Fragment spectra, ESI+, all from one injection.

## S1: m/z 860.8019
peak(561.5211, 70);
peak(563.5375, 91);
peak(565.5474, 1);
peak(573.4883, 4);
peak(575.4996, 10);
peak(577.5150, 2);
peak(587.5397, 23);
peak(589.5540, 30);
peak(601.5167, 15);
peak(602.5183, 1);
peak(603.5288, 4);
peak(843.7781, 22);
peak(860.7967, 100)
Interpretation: C55H102O5, [M+NH4]+: TG O-52:3 or an isomer (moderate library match). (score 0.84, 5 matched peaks). Retention 10.7 min.
Fragment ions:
- 561.5211 C37H69O3+
- 563.5375 C37H71O3+
- 587.5397 C39H71O3+

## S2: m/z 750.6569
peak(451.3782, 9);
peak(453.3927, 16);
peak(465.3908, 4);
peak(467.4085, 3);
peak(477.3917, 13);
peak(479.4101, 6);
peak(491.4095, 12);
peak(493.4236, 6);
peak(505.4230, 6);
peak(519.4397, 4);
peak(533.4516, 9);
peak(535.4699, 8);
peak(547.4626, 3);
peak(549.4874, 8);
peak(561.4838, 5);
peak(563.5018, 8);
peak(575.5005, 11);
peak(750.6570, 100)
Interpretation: Composition C46H88NO6+; not identified further. Retention 9.4 min.
Fragment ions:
- 451.3782 C28H51O4+
- 453.3927 C28H53O4+
- 467.4085 C29H55O4+
- 477.3917 C30H53O4+
- 479.4101 C30H55O4+
- 491.4095 C31H55O4+
- 493.4236 C31H57O4+
- 505.4230 C32H57O4+
- 519.4397 C33H59O4+
- 535.4699 C34H63O4+
- 547.4626 C34H61NO4+•
- 549.4874 C35H65O4+
- 563.5018 C36H67O4+
- 575.5005 C37H67O4+
- 750.6570 C46H88NO6+ (precursor)

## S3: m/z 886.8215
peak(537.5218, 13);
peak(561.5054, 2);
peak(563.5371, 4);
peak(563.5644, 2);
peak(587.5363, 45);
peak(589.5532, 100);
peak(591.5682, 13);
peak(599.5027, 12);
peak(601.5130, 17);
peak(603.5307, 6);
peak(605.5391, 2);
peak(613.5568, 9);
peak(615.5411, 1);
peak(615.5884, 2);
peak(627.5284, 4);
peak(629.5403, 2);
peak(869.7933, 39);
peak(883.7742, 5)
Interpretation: Best ion formula, uncertain: C57H108NO5+. Retention 10.8 min.
Fragment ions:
- 537.5218 C35H69O3+
- 563.5371 C37H71O3+
- 589.5532 C39H73O3+
- 591.5682 C39H75O3+
- 613.5568 C41H73O3+
- 869.7933 C57H105O5+

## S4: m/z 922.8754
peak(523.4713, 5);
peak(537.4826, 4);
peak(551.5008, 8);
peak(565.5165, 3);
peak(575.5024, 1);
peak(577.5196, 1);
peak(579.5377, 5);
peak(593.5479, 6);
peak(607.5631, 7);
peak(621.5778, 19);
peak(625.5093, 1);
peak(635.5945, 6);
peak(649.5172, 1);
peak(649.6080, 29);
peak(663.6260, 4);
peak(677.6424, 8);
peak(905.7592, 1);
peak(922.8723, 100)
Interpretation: Level 3: TG 55:0 | C58H112O6 | [M+NH4]+. Retention 11.4 min.
Fragment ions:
- 523.4713 C33H63O4+
- 551.5008 C35H67O4+
- 565.5165 C36H69O4+
- 579.5377 C37H71O4+
- 593.5479 C38H73O4+
- 607.5631 C39H75O4+
- 635.5945 C41H79O4+
- 663.6260 C43H83O4+
- 677.6424 C44H85O4+
- 922.8723 C58H116NO6+ (precursor)

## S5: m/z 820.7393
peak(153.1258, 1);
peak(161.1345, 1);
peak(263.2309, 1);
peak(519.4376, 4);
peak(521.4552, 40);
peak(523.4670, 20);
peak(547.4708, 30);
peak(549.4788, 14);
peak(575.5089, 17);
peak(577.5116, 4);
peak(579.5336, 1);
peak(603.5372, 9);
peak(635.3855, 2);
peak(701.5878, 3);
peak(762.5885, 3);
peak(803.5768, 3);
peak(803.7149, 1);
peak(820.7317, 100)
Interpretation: Precursor ion composition C51H98NO6+; no structure assigned. Retention 11.2 min.
Fragment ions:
- 521.4552 C33H61O4+
- 547.4708 C35H63O4+
- 549.4788 C34H63NO4+•
- 603.5372 C39H71O4+
- 820.7317 C51H98NO6+ (precursor)

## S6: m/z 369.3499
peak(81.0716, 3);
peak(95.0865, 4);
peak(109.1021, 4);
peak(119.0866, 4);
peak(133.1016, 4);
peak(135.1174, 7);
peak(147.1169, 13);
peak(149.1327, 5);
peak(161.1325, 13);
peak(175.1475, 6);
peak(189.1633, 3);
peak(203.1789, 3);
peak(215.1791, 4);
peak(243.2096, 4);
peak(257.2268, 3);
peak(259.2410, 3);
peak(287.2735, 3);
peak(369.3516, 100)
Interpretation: Composition C27H45+; not identified further. Likely class: Steroids and steroid derivatives. Retention 11.1 min.
Fragment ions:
- 95.0865 C7H11+
- 109.1021 C8H13+
- 119.0866 C9H11+
- 133.1016 C10H13+
- 135.1174 C10H15+
- 147.1169 C11H15+
- 149.1327 C11H17+
- 161.1325 C12H17+
- 175.1475 C13H19+
- 189.1633 C14H21+
- 203.1789 C15H23+
- 215.1791 C16H23+
- 243.2096 C18H27+
- 257.2268 C19H29+
- 259.2410 C19H31+
- 287.2735 C21H35+
- 369.3516 C27H45+ (precursor)

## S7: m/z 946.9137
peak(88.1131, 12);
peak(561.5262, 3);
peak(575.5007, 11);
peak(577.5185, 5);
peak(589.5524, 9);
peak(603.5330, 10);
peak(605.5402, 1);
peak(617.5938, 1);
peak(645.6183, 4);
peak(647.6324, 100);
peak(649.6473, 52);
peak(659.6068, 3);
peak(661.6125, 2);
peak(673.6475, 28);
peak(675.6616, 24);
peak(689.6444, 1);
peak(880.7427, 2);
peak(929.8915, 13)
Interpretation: Best ion formula, uncertain: C61H120NO5+. Retention 11.8 min.
Fragment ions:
- 577.5185 C37H69O4+
- 589.5524 C39H73O3+
- 645.6183 C43H81O3+
- 647.6324 C43H83O3+
- 649.6473 C43H85O3+
- 673.6475 C45H85O3+
- 675.6616 C45H87O3+
- 929.8915 C61H117O5+

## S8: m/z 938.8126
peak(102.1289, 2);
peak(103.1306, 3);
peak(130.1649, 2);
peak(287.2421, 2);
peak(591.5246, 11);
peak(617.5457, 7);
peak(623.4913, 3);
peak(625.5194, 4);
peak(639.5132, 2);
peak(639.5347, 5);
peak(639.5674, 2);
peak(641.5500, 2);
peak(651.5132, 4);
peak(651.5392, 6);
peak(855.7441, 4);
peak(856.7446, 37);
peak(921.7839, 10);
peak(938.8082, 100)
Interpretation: Level 4: C60H108NO6+. Retention 10.5 min.
Fragment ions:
- 591.5246 C37H69NO4+•
- 625.5194 C41H69O4+
- 639.5347 C42H71O4+
- 641.5500 C42H73O4+
- 651.5392 C43H71O4+
- 855.7441 C55H99O6+
- 856.7446 C54H98NO6+
- 938.8082 C60H108NO6+ (precursor)

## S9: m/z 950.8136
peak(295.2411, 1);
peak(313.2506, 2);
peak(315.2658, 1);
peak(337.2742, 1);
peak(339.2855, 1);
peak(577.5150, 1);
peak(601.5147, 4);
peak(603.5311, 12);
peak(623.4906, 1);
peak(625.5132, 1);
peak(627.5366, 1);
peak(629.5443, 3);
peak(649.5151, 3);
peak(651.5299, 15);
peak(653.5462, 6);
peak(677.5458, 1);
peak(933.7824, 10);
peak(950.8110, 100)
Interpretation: Precursor ion composition C61H108NO6+; no structure assigned. Retention 10.4 min.
Fragment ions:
- 295.2411 C22H31+
- 337.2742 C21H37O3+
- 950.8110 C61H108NO6+ (precursor)

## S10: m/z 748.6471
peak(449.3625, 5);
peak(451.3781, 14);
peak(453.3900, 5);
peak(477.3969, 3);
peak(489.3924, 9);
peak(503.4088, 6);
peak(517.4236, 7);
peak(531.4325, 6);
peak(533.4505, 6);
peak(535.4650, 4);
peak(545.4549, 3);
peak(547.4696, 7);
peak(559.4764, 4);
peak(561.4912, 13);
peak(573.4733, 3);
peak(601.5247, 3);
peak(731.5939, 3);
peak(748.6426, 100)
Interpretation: Composition C46H86NO6+; not identified further. Retention 9.1 min.
Fragment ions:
- 449.3625 C28H49O4+
- 451.3781 C28H51O4+
- 477.3969 C30H53O4+
- 489.3924 C31H53O4+
- 503.4088 C32H55O4+
- 517.4236 C33H57O4+
- 545.4549 C35H61O4+
- 547.4696 C35H63O4+
- 561.4912 C36H65O4+
- 573.4733 C36H63NO4+•
- 748.6426 C46H86NO6+ (precursor)

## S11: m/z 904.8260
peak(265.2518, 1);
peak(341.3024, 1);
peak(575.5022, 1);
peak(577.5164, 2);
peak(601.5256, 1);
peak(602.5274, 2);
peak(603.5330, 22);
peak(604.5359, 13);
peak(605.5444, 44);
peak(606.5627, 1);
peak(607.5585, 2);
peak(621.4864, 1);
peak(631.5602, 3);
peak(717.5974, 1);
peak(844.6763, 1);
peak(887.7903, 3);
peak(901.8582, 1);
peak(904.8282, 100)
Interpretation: Lipid TG 54:2 (C57H106O6, [M+NH4]+), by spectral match. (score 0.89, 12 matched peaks). Retention 16.0 min.
Fragment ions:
- 265.2518 C18H33O+
- 575.5022 C37H67O4+
- 577.5164 C37H69O4+
- 603.5330 C39H71O4+
- 904.8282 C57H110NO6+ (precursor)

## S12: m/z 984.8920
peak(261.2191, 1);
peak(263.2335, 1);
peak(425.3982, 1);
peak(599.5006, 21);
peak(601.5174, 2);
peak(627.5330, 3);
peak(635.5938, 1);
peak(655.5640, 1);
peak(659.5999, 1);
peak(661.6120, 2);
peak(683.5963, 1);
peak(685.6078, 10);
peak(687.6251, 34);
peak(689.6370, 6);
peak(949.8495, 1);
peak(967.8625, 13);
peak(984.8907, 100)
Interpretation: Composition C63H118NO6+; not identified further. Retention 11.1 min.
Fragment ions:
- 599.5006 C39H67O4+
- 601.5174 C39H69O4+
- 627.5330 C41H71O4+
- 661.6120 C43H81O4+
- 687.6251 C45H83O4+
- 689.6370 C44H83NO4+•
- 984.8907 C63H118NO6+ (precursor)

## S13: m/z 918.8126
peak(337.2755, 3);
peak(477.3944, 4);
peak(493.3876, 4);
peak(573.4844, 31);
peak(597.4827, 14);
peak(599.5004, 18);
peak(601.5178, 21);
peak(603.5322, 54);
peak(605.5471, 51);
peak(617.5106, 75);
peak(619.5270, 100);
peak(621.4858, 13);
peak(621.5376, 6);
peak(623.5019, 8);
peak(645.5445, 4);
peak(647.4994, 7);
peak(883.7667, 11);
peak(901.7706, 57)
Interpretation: Composition C57H108NO7+; not identified further. Retention 9.8 min.
Fragment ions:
- 477.3944 C30H53O4+
- 493.3876 C30H53O5+
- 601.5178 C39H69O4+
- 603.5322 C39H71O4+
- 605.5471 C39H73O4+
- 617.5106 C39H69O5+
- 619.5270 C39H71O5+
- 645.5445 C41H73O5+

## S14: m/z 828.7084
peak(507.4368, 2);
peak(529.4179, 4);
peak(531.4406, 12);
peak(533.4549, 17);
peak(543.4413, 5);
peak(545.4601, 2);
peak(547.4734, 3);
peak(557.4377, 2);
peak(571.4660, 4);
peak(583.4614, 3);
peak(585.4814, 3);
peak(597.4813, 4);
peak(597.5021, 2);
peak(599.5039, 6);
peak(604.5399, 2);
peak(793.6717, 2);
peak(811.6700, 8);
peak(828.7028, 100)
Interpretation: Composition C52H94NO6+; not identified further. Retention 9.6 min.
Fragment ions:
- 531.4406 C34H59O4+
- 533.4549 C34H61O4+
- 543.4413 C35H59O4+
- 545.4601 C35H61O4+
- 547.4734 C35H63O4+
- 583.4614 C37H61NO4+•
- 599.5039 C39H67O4+
- 604.5399 C39H72O4+•
- 793.6717 C52H89O5+
- 828.7028 C52H94NO6+ (precursor)

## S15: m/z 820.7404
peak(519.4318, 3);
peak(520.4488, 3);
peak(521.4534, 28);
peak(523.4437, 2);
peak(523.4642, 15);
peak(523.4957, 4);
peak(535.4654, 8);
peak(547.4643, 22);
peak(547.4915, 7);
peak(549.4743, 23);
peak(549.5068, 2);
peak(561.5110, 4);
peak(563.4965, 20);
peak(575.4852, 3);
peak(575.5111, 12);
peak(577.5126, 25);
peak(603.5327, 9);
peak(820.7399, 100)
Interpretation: Level 4: C51H98NO6+. Retention 10.7 min.
Fragment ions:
- 547.4915 C32H67O6+
- 549.4743 C34H63NO4+•
- 561.5110 C33H69O6+
- 603.5327 C39H71O4+
- 820.7399 C51H98NO6+ (precursor)

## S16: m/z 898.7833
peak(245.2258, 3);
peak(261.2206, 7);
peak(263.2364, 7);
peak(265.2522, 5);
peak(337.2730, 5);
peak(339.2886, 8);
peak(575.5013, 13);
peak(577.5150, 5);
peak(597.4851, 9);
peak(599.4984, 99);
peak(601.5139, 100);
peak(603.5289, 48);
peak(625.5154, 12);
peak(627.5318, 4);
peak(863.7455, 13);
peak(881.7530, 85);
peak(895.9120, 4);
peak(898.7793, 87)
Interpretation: Formula only (level 4): ion C57H104NO6+; adduct uncertain. Retention 10.2 min.
Fragment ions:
- 261.2206 C18H29O+
- 263.2364 C18H31O+
- 265.2522 C18H33O+
- 337.2730 C21H37O3+
- 339.2886 C21H39O3+
- 575.5013 C37H67O4+
- 597.4851 C39H65O4+
- 627.5318 C41H71O4+
- 863.7455 C57H99O5+
- 898.7793 C57H104NO6+ (precursor)

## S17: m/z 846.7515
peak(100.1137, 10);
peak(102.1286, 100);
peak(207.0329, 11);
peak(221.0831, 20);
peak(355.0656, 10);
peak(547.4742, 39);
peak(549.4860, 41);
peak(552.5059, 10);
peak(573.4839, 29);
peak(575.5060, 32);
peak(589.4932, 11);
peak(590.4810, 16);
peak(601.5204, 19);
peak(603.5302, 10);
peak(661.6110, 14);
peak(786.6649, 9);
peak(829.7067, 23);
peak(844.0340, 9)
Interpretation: Composition C53H100NO6+; not identified further. Retention 9.3 min.
Fragment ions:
- 547.4742 C35H63O4+
- 549.4860 C35H65O4+
- 575.5060 C37H67O4+
- 590.4810 C36H64NO5+
- 601.5204 C39H69O4+
- 661.6110 C43H81O4+

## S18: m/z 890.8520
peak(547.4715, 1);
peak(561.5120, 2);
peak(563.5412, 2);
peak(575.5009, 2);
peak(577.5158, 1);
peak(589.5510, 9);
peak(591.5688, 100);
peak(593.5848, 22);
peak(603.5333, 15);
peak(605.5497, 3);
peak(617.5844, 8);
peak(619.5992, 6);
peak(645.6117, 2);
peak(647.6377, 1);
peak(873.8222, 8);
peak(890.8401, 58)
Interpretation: Best ion formula, uncertain: C57H112NO5+. Retention 11.2 min.
Fragment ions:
- 591.5688 C39H75O3+
- 593.5848 C39H77O3+
- 617.5844 C41H77O3+
- 619.5992 C41H79O3+
- 873.8222 C57H109O5+

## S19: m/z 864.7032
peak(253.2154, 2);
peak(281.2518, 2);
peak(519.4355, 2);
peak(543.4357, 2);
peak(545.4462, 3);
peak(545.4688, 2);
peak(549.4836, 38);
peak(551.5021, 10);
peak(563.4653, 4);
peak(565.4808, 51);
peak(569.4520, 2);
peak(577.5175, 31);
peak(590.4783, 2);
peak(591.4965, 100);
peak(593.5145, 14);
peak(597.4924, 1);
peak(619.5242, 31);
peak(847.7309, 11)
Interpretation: Best ion formula, uncertain: C55H94NO6+. Retention 9.4 min.
Fragment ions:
- 551.5021 C35H67O4+
- 563.4653 C35H63O5+
- 565.4808 C35H65O5+
- 577.5175 C37H69O4+
- 591.4965 C37H67O5+
- 593.5145 C37H69O5+

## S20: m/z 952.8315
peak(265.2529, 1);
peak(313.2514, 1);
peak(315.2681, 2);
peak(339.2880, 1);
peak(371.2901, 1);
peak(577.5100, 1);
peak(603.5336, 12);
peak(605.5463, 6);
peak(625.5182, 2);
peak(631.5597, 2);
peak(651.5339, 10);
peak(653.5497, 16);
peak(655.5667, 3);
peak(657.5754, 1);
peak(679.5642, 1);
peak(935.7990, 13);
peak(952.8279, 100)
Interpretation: Composition C61H110NO6+; not identified further. Retention 10.5 min.
Fragment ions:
- 313.2514 C22H33O+
- 315.2681 C22H35O+
- 339.2880 C21H39O3+
- 603.5336 C39H71O4+
- 625.5182 C41H69O4+
- 651.5339 C43H71O4+
- 653.5497 C43H73O4+
- 655.5667 C43H75O4+
- 679.5642 C45H75O4+
- 952.8279 C61H110NO6+ (precursor)

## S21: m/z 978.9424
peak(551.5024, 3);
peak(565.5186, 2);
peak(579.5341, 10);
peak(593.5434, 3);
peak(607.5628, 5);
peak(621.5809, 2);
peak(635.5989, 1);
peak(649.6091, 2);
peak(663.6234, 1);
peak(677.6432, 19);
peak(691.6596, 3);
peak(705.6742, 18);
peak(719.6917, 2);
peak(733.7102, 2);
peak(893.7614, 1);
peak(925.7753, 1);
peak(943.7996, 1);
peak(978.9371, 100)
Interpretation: Level 3: TG 59:0 | C62H120O6 | [M+NH4]+. Retention 12.0 min.
Fragment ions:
- 551.5024 C35H67O4+
- 565.5186 C36H69O4+
- 579.5341 C37H71O4+
- 607.5628 C39H75O4+
- 621.5809 C40H77O4+
- 635.5989 C41H79O4+
- 677.6432 C44H85O4+
- 691.6596 C45H87O4+
- 705.6742 C46H89O4+
- 719.6917 C47H91O4+
- 733.7102 C48H93O4+
- 978.9371 C62H124NO6+ (precursor)

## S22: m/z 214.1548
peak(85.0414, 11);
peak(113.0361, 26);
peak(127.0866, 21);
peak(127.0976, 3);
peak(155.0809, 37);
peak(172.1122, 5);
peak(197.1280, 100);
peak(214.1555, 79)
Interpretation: Best ion formula, uncertain: C10H20N3O2+. Retention 18.4 min.
Fragment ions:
- 127.0866 C6H11N2O+
- 155.0809 C7H11N2O2+
- 197.1280 C10H17N2O2+
- 214.1555 C10H20N3O2+ (precursor)

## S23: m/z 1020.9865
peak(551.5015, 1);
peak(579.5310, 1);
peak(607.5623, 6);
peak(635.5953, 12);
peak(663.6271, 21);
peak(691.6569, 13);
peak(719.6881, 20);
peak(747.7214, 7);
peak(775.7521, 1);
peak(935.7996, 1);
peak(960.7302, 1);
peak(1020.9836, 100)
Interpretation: Level 3: TG 62:0 | C65H126O6 | [M+NH4]+. Retention 12.5 min.
Fragment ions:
- 635.5953 C41H79O4+
- 663.6271 C43H83O4+
- 691.6569 C45H87O4+
- 719.6881 C47H91O4+
- 747.7214 C49H95O4+
- 775.7521 C51H99O4+
- 1020.9836 C65H130NO6+ (precursor)

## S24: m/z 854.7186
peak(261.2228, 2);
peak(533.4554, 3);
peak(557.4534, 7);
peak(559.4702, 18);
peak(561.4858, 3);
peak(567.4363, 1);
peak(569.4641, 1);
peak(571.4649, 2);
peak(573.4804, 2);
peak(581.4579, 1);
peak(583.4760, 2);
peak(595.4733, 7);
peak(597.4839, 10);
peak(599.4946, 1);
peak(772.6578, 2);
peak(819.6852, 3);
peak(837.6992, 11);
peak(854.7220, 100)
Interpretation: [M+NH4]+ of TG 51:6, C54H92O6 (rule-based lipid annotation). Retention 9.7 min.
Fragment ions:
- 261.2228 C18H29O+
- 533.4554 C34H61O4+
- 559.4702 C36H63O4+
- 561.4858 C36H65O4+
- 581.4579 C38H61O4+
- 583.4760 C38H63O4+
- 595.4733 C39H63O4+
- 819.6852 C54H91O5+
- 837.6992 C54H93O6+
- 854.7220 C54H96NO6+ (precursor)

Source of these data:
Species: Homo sapiens
Treatment: one hour after acute exercise
Material: subcutaneous adipose tissue
Method: QTOF positive mode
Data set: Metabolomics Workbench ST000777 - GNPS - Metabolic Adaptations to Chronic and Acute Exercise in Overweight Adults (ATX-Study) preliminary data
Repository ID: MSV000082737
